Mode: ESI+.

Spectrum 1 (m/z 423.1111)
130.0862 : 7
203.0525 : 13 C6H12NaO6+
245.0625 : 5 C8H14NaO7+ (C6H10O6 lost)
259.0788 : 1
261.0567 : 1
275.0738 : 3 C9H16NaO8+ (C5H8O5 lost)
363.0903 : 6 C12H20NaO11+ (C2H4O2 lost)
391.0849 : 29 C13H20NaO12+ (CH4O lost)
405.1005 : 4 C14H22NaO12+ (H2O lost)
423.1112 : 100 precursor
Interpretation: Ion C14H24NaO13+, likely [M+Na]+ of C14H24O13; structure open. Confidence 0.94. RT = 32 s

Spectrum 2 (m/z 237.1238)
84.0446 : 18 C4H6NO+ (C8H11NO2 lost)
91.0543 : 100 C7H7+ (C5H10N2O3 lost)
108.0808 : 34 C7H10N+ (C5H7NO3 lost)
130.0498 : 6 C5H8NO3+ (C7H9N lost)
160.0684 : 3
172.9428 : 3
191.1180 : 7 C11H15N2O+ (CH2O2 lost)
220.0972 : 30 C12H14NO3+ (NH3 lost)
237.1244 : 7 precursor
Interpretation: Ion C12H17N2O3+, likely [M+H]+ of C12H16N2O3; structure open. Class: Carboxylic acids and derivatives. Confidence 0.99. RT = 68 s.
Ranked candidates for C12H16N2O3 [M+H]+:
- 2-amino-5-(benzylamino)-5-oxopentanoic acid, NC(CCC(=O)NCc1ccccc1)C(=O)O (in silico) (22%)
- other (78%)

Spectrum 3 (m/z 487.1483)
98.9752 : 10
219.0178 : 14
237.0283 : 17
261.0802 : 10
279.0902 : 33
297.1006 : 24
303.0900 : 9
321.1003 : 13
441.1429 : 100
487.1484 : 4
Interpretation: Unknown. RT = 82 s

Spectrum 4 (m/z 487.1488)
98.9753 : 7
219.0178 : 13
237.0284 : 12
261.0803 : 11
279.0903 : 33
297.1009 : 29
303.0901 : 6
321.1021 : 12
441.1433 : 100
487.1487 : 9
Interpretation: Unassigned. RT = 87 s

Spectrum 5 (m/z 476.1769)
85.0287 : 3
107.0492 : 93 C7H7O+
127.0393 : 3
133.0648 : 100 C9H9O+
147.0804 : 10 C10H11O+
175.0755 : 72 C11H11O2+
177.0550 : 13 C10H9O3+
178.0578 : 15
193.0859 : 37 C11H13O3+
297.0973 : 11 C14H17O7+ (C6H13NO5 lost)
Interpretation: Ion C20H30NO12+, likely [M+NH4]+ of C20H26O12; structure open. Confidence 0.70. RT = 124 s

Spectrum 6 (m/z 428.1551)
84.0810 : 3
115.0752 : 3
130.0861 : 10 C6H12NO2+
137.0234 : 100 C7H5O3+
299.0756 : 15 C13H15O8+ (C6H11NO2 lost)
Interpretation: Composition C19H26NO10+; not identified further. Confidence 0.98. RT = 126 s

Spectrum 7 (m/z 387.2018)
85.0286 : 14 C4H5O2+
137.0961 : 7 C9H13O+
147.1170 : 11 C11H15+
149.0963 : 9 C10H13O+
151.1118 : 12
165.1276 : 8 C11H17O+
189.1274 : 8 C13H17O+ (C6H14O7 lost)
207.1383 : 10 C13H19O2+ (C6H12O6 lost)
225.1488 : 100 C13H21O3+ (C6H10O5 lost)
387.1991 : 8 precursor
Interpretation: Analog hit: Megastigm-5-en-4-one 9-glucoside | CC1=C(CCC(C)OC2OC(CO)C(O)C(O)C2O)C(C)(C)CCC1=O | [M+H]+ | delta +13.9793 | +O -H2. Ion C19H31O8+, neutral C19H30O8. The link is tentative. RT = 127 s

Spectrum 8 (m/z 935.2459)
145.0289 : 3
163.0391 : 100 C9H7O3+
299.0546 : 15 C16H11O6+
329.0655 : 26 C17H13O7+
353.0651 : 10 C19H13O7+
383.0754 : 6 C20H15O8+
395.0755 : 3
431.0979 : 3
449.1071 : 6 C21H21O11+
Interpretation: Composition C42H47O24+; not identified further. Class: Flavonoids. Confidence 1.00. RT = 129 s

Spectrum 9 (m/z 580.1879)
145.0284 : 14 C9H5O2+
163.0391 : 100 C9H7O3+
177.0547 : 83 C10H9O3+
181.0498 : 6 C9H9O4+
307.0804 : 6 C15H15O7+
321.0970 : 4 C16H17O7+
325.0921 : 6 C15H17O8+
339.1072 : 4 C16H19O8+
Interpretation: Ion formula probably C23H34NO16+. This ion alone may not settle the call. Confidence 0.84. RT = 134 s

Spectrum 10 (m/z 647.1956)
100.9231 : 3
141.0526 : 4 C5H10NaO3+
153.0158 : 3
185.0579 : 4 C10H10NaO2+
202.0599 : 14 C10H11NaO3+•
399.1411 : 6 C20H24NaO7+
561.1929 : 17 C26H34NaO12+ (C3H2O3 lost)
600.0005 : 4
603.2056 : 82 C28H36NaO13+ (CO2 lost)
647.1948 : 100 precursor
Interpretation: Ion C29H36NaO15+, likely [M+Na]+ of C29H36O15; structure open. Confidence 0.91. RT = 147 s.
Ranked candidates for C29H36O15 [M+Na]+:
- COc1cc(C=CCO)ccc1OC(CO)C(O)c1ccc(OC2OC(COC(=O)CC(=O)O)C(O)C(O)C2O)c(OC)c1 (in silico) (15%)
- other (85%)

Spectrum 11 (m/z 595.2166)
103.0819 : 3
175.0368 : 24 C8H8NaO3+
219.0630 : 4 C10H12NaO4+
247.8806 : 3
283.0592 : 6 C16H11O5+
385.1268 : 12
399.1426 : 17
449.9527 : 4
577.2947 : 3
595.2139 : 100 precursor
Interpretation: Ion C30H36NaO11+, likely [M+Na]+ of C30H36O11; structure open. Confidence 0.95. RT = 155 s.
Ranked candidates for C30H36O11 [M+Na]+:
- COc1cc(C(O)C(CO)Oc2ccc(C(O)C(CO)Oc3ccc(C=CCO)cc3OC)cc2OC)ccc1O (in silico) (13%)
- COc1cc(C(O)C(CO)Oc2c(OC)cc(C3Oc4c(O)cc(CCCO)cc4C3CO)cc2OC)ccc1O (in silico) (6%)
- COc1cc(C(O)C(CO)Oc2ccc(C3OC(c4ccc(O)c(OC)c4)C(CO)C3CO)cc2OC)ccc1O (3%)
- COc1ccc(C(O)C(CO)Oc2c(OC)cc(C3Oc4c(O)cc(CCCO)cc4C3CO)cc2OC)cc1O (3%)
- other (75%)

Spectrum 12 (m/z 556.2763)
95.0855 : 9 C7H11+
109.1013 : 9 C8H13+
119.0856 : 35 C9H11+
131.0854 : 9 C10H11+
133.1012 : 35 C10H13+
151.0390 : 34 C8H7O3+
173.1328 : 23 C13H17+
175.1482 : 100 C13H19+
191.1430 : 50 C13H19O+
209.1539 : 12 C13H21O2+
Interpretation: Ion C27H42NO11+, likely [M+NH4]+ of C27H38O11; structure open. Confidence 0.97. RT = 171 s

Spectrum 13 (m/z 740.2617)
105.0700 : 16 C8H9+
121.0648 : 24 C8H9O+
133.0645 : 14 C9H9O+
145.1013 : 25 C11H13+
173.0961 : 74 C12H13O+
187.1118 : 47 C13H15O+
205.1223 : 17 C13H17O2+
215.1069 : 100 C14H15O2+
233.1175 : 67 C14H17O3+
337.1290 : 15 C17H21O7+
Interpretation: Formula only (level 4): C30H42O20, [M+NH4]+. RT = 172 s

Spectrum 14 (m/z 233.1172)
93.0700 : 19 C7H9+ (C7H8O3 lost)
121.0649 : 46 C8H9O+ (C6H8O2 lost)
145.1014 : 28 C11H13+ (C3H4O3 lost)
159.0806 : 16 C11H11O+ (C3H6O2 lost)
159.1172 : 24 C12H15+ (C2H2O3 lost)
173.0963 : 100 C12H13O+ (C2H4O2 lost)
187.1118 : 63 C13H15O+ (CH2O2 lost)
197.0960 : 22 C14H13O+ (2 H2O lost)
215.1070 : 50 C14H15O2+ (H2O lost)
233.1172 : 54 precursor
Interpretation: Composition C14H17O3+; not identified further. Confidence 1.00. RT = 177 s

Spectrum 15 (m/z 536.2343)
93.0700 : 28 C7H9+
121.0647 : 31 C8H9O+
135.0805 : 14 C9H11O+
175.1112 : 22 C12H15O+
189.1273 : 35 C13H17O+
191.0340 : 25 C10H7O4+
199.1117 : 22 C14H15O+
217.1227 : 100 C14H17O2+
235.1333 : 84 C14H19O3+
253.1436 : 32 C14H21O4+
Interpretation: Ion C23H38NO13+, likely [M+NH4]+ of C23H34O13; structure open. Confidence 0.97. RT = 180 s

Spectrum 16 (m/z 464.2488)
85.0286 : 37 C4H5O2+
93.0700 : 71 C7H9+
97.0286 : 30 C5H5O2+
107.0856 : 100 C8H11+
115.0389 : 22 C5H7O3+
121.1010 : 16 C9H13+
133.0498 : 16 C5H9O4+
135.1169 : 69 C10H15+
136.0757 : 27
145.0500 : 22 C6H9O4+
Interpretation: Composition C21H38NO10+; not identified further. Class: Prenol lipids. Confidence 1.00. RT = 183 s

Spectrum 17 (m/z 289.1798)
90.9768 : 10
109.0648 : 14 C7H9O+ (C11H16O2 lost)
145.1014 : 13 C11H13+ (C7H12O3 lost)
147.0809 : 6 C10H11O+ (C8H14O2 lost)
211.1485 : 12 C16H19+ (C2H6O3 lost)
215.1070 : 6 C14H15O2+ (C4H10O lost)
229.1585 : 36 C16H21O+ (C2H4O2 lost)
233.1174 : 70 C14H17O3+ (C4H8 lost)
271.1698 : 16 C18H23O2+ (H2O lost)
289.1796 : 100 precursor
Interpretation: Composition C18H25O3+; not identified further. Confidence 0.99. RT = 184 s

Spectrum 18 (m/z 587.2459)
136.1143 : 1
146.0269 : 1
168.8279 : 2
231.1357 : 3 C13H20NaO2+
311.8280 : 2
364.7715 : 2
379.1002 : 53 C16H20NaO9+
529.2043 : 12 C26H34NaO10+ (C3H6O lost)
587.2451 : 100 precursor
Interpretation: Ion C29H40NaO11+, likely [M+Na]+ of C29H40O11; structure open. Confidence 0.99. RT = 185 s

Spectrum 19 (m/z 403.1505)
227.0818 : 8 C13H11N2O2+ (C7H12O5 lost)
241.0973 : 14 C14H13N2O2+ (C6H10O5 lost)
255.1127 : 19 C15H15N2O2+ (C5H8O5 lost)
269.0916 : 17 C15H13N2O3+ (C5H10O4 lost)
283.1075 : 34 C16H15N2O3+ (C4H8O4 lost)
311.1026 : 45 C17H15N2O4+ (C3H8O3 lost)
315.1337 : 9 C17H19N2O4+ (C3H4O3 lost)
339.0989 : 10 C18H15N2O5+ (C2H8O2 lost)
343.1289 : 100 C18H19N2O5+ (C2H4O2 lost)
371.1242 : 75 C19H19N2O6+ (CH4O lost)
Interpretation: Ion C20H23N2O7+, likely [M+H]+ of C20H22N2O7; structure open. Confidence 0.92. RT = 194 s

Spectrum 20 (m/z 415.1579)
89.9980 : 3
124.9753 : 3
167.0316 : 7 C6H8NaO4+
227.0525 : 29 C8H12NaO6+ (C9H16O4 lost)
253.0317 : 5 C9H10NaO7+ (C8H18O3 lost)
271.0426 : 77 C9H12NaO8+ (C8H16O2 lost)
329.1541 : 4
371.1678 : 22 C16H28NaO8+ (CO2 lost)
415.1578 : 100 precursor
Interpretation: Ion C17H28NaO10+, likely [M+Na]+ of C17H28O10; structure open. Confidence 0.94. RT = 204 s.
Ranked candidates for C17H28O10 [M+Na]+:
- CCCCCCCC(=O)OC1OC(COC(=O)CC(=O)O)C(O)C(O)C1O (in silico) (19%)
- other (81%)

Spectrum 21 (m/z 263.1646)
119.0857 : 7 C9H11+ (C7H12O3 lost)
133.1016 : 6 C10H13+ (C6H10O3 lost)
147.0806 : 10 C10H11O+ (C6H12O2 lost)
159.1171 : 5 C12H15+ (C4H8O3 lost)
161.0964 : 10 C11H13O+ (C5H10O2 lost)
189.0911 : 8 C12H13O2+ (C4H10O lost)
203.1431 : 8 C14H19O+ (C2H4O2 lost)
207.1018 : 10 C12H15O3+ (C4H8 lost)
245.1546 : 7 C16H21O2+ (H2O lost)
263.1644 : 100 precursor
Interpretation: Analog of Terrecyclic Acid (C=C1C(=O)CC2C3CCC(C(=O)O)C12CC3(C)C); mass difference +14.0157, +CH2. So [M+H]+ of C16H22O3. The formula is firmer than the structure. RT = 242 s

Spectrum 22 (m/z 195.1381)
89.0598 : 36
95.0857 : 48 C7H11+ (C5H8O2 lost)
109.1014 : 100 C8H13+ (C4H6O2 lost)
111.0804 : 64 C7H11O+ (C5H8O lost)
135.0442 : 35
136.0478 : 69
139.0753 : 21 C8H11O2+ (C4H8 lost)
149.1326 : 84 C11H17+ (CH2O2 lost)
167.1430 : 53 C11H19O+ (CO lost)
195.1384 : 36 precursor
Interpretation: Composition C12H19O2+; not identified further. Confidence 1.00. RT = 249 s

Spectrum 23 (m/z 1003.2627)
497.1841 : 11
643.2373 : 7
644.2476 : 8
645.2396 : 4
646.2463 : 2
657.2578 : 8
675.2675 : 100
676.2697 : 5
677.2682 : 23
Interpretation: Not annotated. RT = 279 s

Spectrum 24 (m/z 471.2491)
81.0701 : 18 C6H9+
83.0857 : 9 C6H11+
95.0855 : 17 C7H11+
107.0856 : 6 C8H11+
109.1012 : 7 C8H13+
123.1165 : 6 C9H15+
134.9818 : 100 CH5NaO4P+
337.2737 : 50 C21H37O3+ (CH4NaO4P lost)
359.2553 : 12 C21H36NaO3+ (CH5O4P lost)
471.2486 : 64 precursor
Interpretation: Ion C22H41NaO7P+, likely [M+Na]+ of C22H41O7P; structure open. Class: Glycerophospholipids. Confidence 0.93. RT = 312 s.
Ranked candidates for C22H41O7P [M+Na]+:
- CCCCCC=CCC=CCCCCCCCC(=O)OCC(O)COP(=O)(O)OC (43%)
- CCCCCC=CCC=CCCCCCCCC(=O)OC(CO)COP(=O)(O)OC (in silico) (6%)
- other (51%)

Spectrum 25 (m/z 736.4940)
79.0544 : 23 C6H7+
81.0702 : 33 C6H9+
93.0701 : 32 C7H9+
95.0856 : 30 C7H11+
120.9662 : 54
121.1013 : 22 C9H13+
135.1169 : 12 C10H15+
164.0087 : 48 C2H8NNaO4P+
547.4683 : 19 C33H64NaO4+ (C6H8NO4P lost)
595.4711 : 100
Interpretation: Ion C39H72NNaO8P+, likely [M+Na]+ of C39H72NO8P; structure open. Class: Glycerophospholipids. Confidence 0.90. RT = 319 s

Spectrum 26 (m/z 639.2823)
449.1983 : 5 C28H25N4O2+ (C8H14O5 lost)
464.2214 : 5 C31H30NO3+ (C5H9N3O4 lost)
477.1895 : 4
551.2655 : 5 C33H35N4O4+ (C3H4O3 lost)
561.2507 : 7 C34H33N4O4+ (C2H6O3 lost)
564.2372 : 6 C35H34NO6+ (CH5N3O lost)
579.2607 : 27 C34H35N4O5+ (C2H4O2 lost)
621.2720 : 11 C36H37N4O6+ (H2O lost)
624.2590 : 12 C35H36N4O7+•
639.2819 : 100 precursor
Interpretation: Ion C36H39N4O7+, likely [M+H]+ of C36H38N4O7; structure open. Class: Tetrapyrroles and derivatives. Confidence 0.91. RT = 322 s

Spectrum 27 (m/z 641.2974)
422.2449 : 21 C25H32N3O3+
434.2458 : 14
463.2119 : 24
547.2698 : 15
549.2504 : 31 C33H33N4O4+ (C3H8O3 lost)
563.2645 : 17 C34H35N4O4+ (C2H6O3 lost)
591.2604 : 77 C35H35N4O5+ (CH6O2 lost)
609.2720 : 16 C35H37N4O6+ (CH4O lost)
623.2870 : 100 C36H39N4O6+ (H2O lost)
641.2921 : 17 precursor
Interpretation: Ion C36H41N4O7+, likely [M+H]+ of C36H40N4O7; structure open. Confidence 0.95. RT = 324 s

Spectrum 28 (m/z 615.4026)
93.0699 : 67 C7H9+
95.0492 : 63 C6H7O+
105.0697 : 68 C8H9+
107.0856 : 74 C8H11+
119.0857 : 82 C9H11+
121.1011 : 76 C9H13+
133.1009 : 71 C10H13+
145.1013 : 68 C11H13+
163.1118 : 90 C11H15O+
181.1227 : 100 C11H17O2+
Interpretation: Ion formula probably C40H55O5+. Confidence 0.68. RT = 327 s

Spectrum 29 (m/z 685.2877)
253.1335 : 22 C16H17N2O+
295.1433 : 16 C18H19N2O2+
355.0926 : 18 C18H15N2O6+
551.2272 : 16
580.2685 : 100 C36H38NO6+ (CH3N3O3 lost)
611.2523 : 17 C34H35N4O7+ (C3H6O2 lost)
625.2662 : 67 C35H37N4O7+ (C2H4O2 lost)
635.2511 : 18 C36H35N4O7+ (CH6O2 lost)
653.2601 : 18 C36H37N4O8+ (CH4O lost)
667.2751 : 26 C37H39N4O8+ (H2O lost)
Interpretation: Ion C37H41N4O9+, likely [M+H]+ of C37H40N4O9; structure open. Class: Tetrapyrroles and derivatives. Confidence 0.92. RT = 330 s

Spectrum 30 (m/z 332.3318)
91.0544 : 49 C7H7+
119.0855 : 2 C9H11+
240.2690 : 24 C16H34N+ (C7H8 lost)
332.3314 : 100 precursor
Interpretation: Benzyl-dimethyl-tetradecylammonium, CCCCCCCCCCCCCC[N+](C)(C)Cc1ccccc1 or a close isomer (C23H42N, [M]+). Class: Benzene and substituted derivatives. Confidence 0.99. RT = 331 s.
Ranked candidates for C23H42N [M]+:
- Benzyl-dimethyl-tetradecylammonium, CCCCCCCCCCCCCC[N+](C)(C)Cc1ccccc1 (99%)
- other (1%)

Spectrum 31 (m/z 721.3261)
335.2594 : 4
475.2128 : 11
487.2116 : 5
535.2334 : 12
541.3898 : 6
547.2335 : 4
561.2502 : 100
589.2449 : 8 C35H33N4O5+ (C6H12O3 lost)
621.2712 : 66 C36H37N4O6+ (C5H8O2 lost)
622.2792 : 28 C38H40NO7+ (C3H5N3O lost)
Interpretation: Ion C41H45N4O8+, likely [M+H]+ of C41H44N4O8; structure open. Confidence 0.91. RT = 335 s

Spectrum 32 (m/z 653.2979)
418.2148 : 7
419.2209 : 11 C27H31O4+
561.2509 : 20 C34H33N4O4+ (C3H8O3 lost)
589.2457 : 23 C35H33N4O5+ (C2H8O2 lost)
591.2242 : 54 C34H31N4O6+ (C3H10O lost)
593.2754 : 9 C35H37N4O5+ (C2H4O2 lost)
606.2480 : 24
621.2714 : 100 C36H37N4O6+ (CH4O lost)
639.2822 : 46 C36H39N4O7+ (CH2 lost)
653.2991 : 9 precursor
Interpretation: Ion C37H41N4O7+, likely [M+H]+ of C37H40N4O7; structure open. Class: Tetrapyrroles and derivatives. Confidence 0.99. RT = 335 s.
Ranked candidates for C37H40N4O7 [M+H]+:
- C=Cc1c2[nH]c(c1C)C=C1N=C(C(=C(O)C(=O)OC)C3=NC(=CC4=NC(=C2)C(C)=C4CC)C(C)=C3C(=O)OC)C(CCC(=O)OC)C1C (11%)
- C=CC1=C(C)C2=NC1=Cc1[nH]c(c(CC)c1C)C=C1N=C(C(C(=O)OC)=C1C)C(C(=O)OC)=C1N=C(C2=CO)C(C)C1CCC(=O)OC (6%)
- C=CC1=C(C)C2=NC1=CC1=NC(=C(CC)C1=CO)C=C1N=C(C(CC(=O)OC)=C3NC(=C2)C(C)C3CCC(=O)OC)C(C(=O)OC)=C1C (4%)
- other (79%)

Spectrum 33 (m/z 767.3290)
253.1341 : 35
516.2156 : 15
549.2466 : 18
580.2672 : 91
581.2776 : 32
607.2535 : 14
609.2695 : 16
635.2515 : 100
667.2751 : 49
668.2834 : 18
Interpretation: Unassigned. RT = 338 s

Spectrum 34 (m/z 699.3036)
507.2415 : 11
515.2076 : 12 C31H31O7+ (C7H12N4O2 lost)
516.2168 : 15 C34H30NO4+ (C4H13N3O5 lost)
548.2402 : 6 C30H34N3O7+ (C8H9NO2 lost)
575.2283 : 10 C33H35O9+ (C5H8N4 lost)
579.2617 : 8
580.2687 : 100 C36H38NO6+ (C2H5N3O3 lost)
607.2531 : 8
635.2507 : 51 C36H35N4O7+ (C2H8O2 lost)
667.2767 : 19 C37H39N4O8+ (CH4O lost)
Interpretation: Ion C38H43N4O9+, likely [M+H]+ of C38H42N4O9; structure open. Class: Tetrapyrroles and derivatives. Confidence 0.95. RT = 341 s.
Ranked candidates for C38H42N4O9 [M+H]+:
- COC(=O)CCC1=C(CC(=O)OC)c2cc3[nH]c(cc4nc(cc5[nH]c(cc1n2)c(CCC(=O)OC)c5CC(=O)OC)C(C)(C)C4=O)c(C)c3C (10%)
- COC(=O)CCC1=C(CC(=O)OC)c2cc3[nH]c(cc4nc(cc5[nH]c(cc1n2)c(CCC(=O)OC)c5CC(=O)OC)C(=O)C4(C)C)c(C)c3C (7%)
- other (83%)

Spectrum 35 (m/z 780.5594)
81.0699 : 17 C6H9+
86.0967 : 12 C5H12N+
95.0855 : 18 C7H11+
109.1012 : 9 C8H13+
121.1011 : 10 C9H13+
124.9998 : 8
184.0733 : 100 C9H12O4+•
323.2582 : 24 C20H35O3+
335.2586 : 20 C21H35O3+
583.4694 : 9
Interpretation: Formula only (level 4): ion C44H78NO10+; adduct uncertain. RT = 372 s

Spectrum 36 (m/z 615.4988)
81.0701 : 59 C6H9+
93.0700 : 36 C7H9+
95.0855 : 50 C7H11+
109.1012 : 30 C8H13+
119.0857 : 26 C9H11+
121.1013 : 41 C9H13+
135.1169 : 34 C10H15+
147.1171 : 23 C11H15+
597.4906 : 29 C39H65O4+ (H2O lost)
615.4994 : 100 precursor
Interpretation: Composition C39H67O5+; not identified further. Class: Glycerolipids. Confidence 0.99. RT = 381 s

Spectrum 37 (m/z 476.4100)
151.0753 : 16 C9H11O2+
165.0547 : 7 C9H9O3+
165.0912 : 9 C10H13O2+
167.0704 : 95 C9H11O3+
189.0910 : 7 C12H13O2+
193.0857 : 11 C11H13O3+
207.1019 : 17 C12H15O3+
221.1171 : 7 C13H17O3+
413.3406 : 7 C28H45O2+ (C2H9NO lost)
431.3521 : 100 C28H47O3+ (C2H7N lost)
Interpretation: Formula only (level 4): C30H53NO3, [M+H]+. RT = 392 s

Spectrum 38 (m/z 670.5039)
81.0700 : 32 C6H9+
93.0700 : 25 C7H9+
94.0650 : 11 C6H8N+
95.0856 : 25 C7H11+
107.0858 : 19 C8H11+
121.1011 : 17 C9H13+
318.2436 : 11 C20H32NO2+
335.2580 : 33 C21H35O3+
652.4907 : 20
670.5022 : 100 precursor
Interpretation: Formula only (level 4): ion C41H68NO6+; adduct uncertain. RT = 395 s

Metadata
Organism or sample type: Cucumis melo (melon)
Acquired on: Q Exactive
Time: 5 days
Treatment: untreated control
Material: leaves
Project: bacterized leaves
Tags: Leaves changes after bacterization
Accession: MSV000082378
